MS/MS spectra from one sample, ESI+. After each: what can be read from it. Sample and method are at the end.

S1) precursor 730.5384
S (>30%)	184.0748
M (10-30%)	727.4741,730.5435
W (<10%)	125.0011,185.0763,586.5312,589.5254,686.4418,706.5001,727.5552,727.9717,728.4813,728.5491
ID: Lipid: PC 32:2 (C40H76NO8P, [M+H]+). Observed at 772 s.

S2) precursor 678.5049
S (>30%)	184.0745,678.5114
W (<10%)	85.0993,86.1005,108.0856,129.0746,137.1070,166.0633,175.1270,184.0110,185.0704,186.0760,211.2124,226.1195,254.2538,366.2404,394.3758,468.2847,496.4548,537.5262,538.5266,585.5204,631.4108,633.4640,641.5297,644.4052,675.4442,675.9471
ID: [M+H]+ of PC 28:0, C36H72NO8P (rule-based lipid annotation). Only the total of carbons and double bonds is known. Observed at 649 s.

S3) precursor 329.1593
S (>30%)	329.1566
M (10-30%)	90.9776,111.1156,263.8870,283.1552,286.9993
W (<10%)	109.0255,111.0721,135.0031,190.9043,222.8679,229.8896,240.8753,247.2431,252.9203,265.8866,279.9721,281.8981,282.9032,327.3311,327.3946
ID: No annotation. Observed at 833 s.

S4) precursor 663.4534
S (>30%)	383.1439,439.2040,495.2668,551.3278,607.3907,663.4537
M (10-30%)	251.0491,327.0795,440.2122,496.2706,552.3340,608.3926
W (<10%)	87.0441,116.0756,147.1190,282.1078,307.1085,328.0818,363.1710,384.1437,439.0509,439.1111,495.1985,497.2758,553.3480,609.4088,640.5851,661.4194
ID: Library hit: Tris(2,4-di-tert-butylphenyl)phosphate; C42H63O4P; [M+H]+; c1(C(C)(C)C)ccc(OP(=O)(Oc2ccc(C(C)(C)C)cc2C(C)(C)C)Oc2ccc(C(C)(C)C)cc2C(C)(C)C)c(C(C)(C)C)c1. Observed at 774 s.

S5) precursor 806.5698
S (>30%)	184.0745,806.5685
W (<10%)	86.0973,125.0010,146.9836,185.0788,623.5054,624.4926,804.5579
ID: Level 3: PC 38:6 | C46H80NO8P | [M+H]+. Observed at 716 s.

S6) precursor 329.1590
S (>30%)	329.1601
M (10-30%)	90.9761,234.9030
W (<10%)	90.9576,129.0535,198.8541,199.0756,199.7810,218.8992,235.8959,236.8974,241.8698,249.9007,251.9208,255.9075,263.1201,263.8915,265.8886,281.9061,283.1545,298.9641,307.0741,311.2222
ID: No confident match or formula. Observed at 799 s.

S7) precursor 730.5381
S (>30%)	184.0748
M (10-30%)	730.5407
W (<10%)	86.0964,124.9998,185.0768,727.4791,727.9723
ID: [M+H]+ of PC 32:2, C40H76NO8P (rule-based lipid annotation). Sum composition; the individual chains are not resolved. Observed at 739 s.

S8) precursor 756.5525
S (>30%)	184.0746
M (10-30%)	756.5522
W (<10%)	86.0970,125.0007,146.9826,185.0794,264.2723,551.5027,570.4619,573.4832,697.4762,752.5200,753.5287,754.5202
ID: Ion C42H79NO8P+, likely [M+H]+ of C42H78NO8P; structure open. Estimated probability 0.97. Observed at 753 s.

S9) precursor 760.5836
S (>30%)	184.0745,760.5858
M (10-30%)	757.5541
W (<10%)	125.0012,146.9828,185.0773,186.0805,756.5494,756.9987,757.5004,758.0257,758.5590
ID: Fragments are those of a phosphatidylcholine. Mass fits PC 34:1, C42H82NO8P, as [M+H]+. Observed at 771 s.

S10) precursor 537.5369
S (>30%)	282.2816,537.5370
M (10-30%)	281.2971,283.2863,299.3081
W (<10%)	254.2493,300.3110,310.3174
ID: Ion C34H69N2O2+, likely [M+H]+ of C34H68N2O2; structure open. Class: Fatty Acyls. Estimated probability 1.00. Observed at 763 s.
Possible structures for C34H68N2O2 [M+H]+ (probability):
N-[2-(hexadecanoylamino)ethyl]hexadecanamide, CCCCCCCCCCCCCCCC(=O)NCCNC(=O)CCCCCCCCCCCCCCC 59%
not listed 41%

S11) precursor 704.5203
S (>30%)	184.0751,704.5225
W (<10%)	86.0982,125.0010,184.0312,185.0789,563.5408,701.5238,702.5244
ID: Fragments are those of a phosphatidylcholine. Mass fits PC 30:1, C38H74NO8P, as [M+H]+. Observed at 683 s.

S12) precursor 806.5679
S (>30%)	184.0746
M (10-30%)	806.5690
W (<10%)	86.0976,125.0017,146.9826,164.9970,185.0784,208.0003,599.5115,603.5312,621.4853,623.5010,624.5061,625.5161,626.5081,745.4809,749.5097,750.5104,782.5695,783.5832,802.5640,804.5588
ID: Ion C46H81NO8P+, likely [M+H]+ of C46H80NO8P; structure open. Estimated probability 0.93. Observed at 877 s.

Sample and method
Species: Mus musculus
Acquired on: maXis
Material: fetal brain
Treatment: poly I:C, Streptococcus
Project: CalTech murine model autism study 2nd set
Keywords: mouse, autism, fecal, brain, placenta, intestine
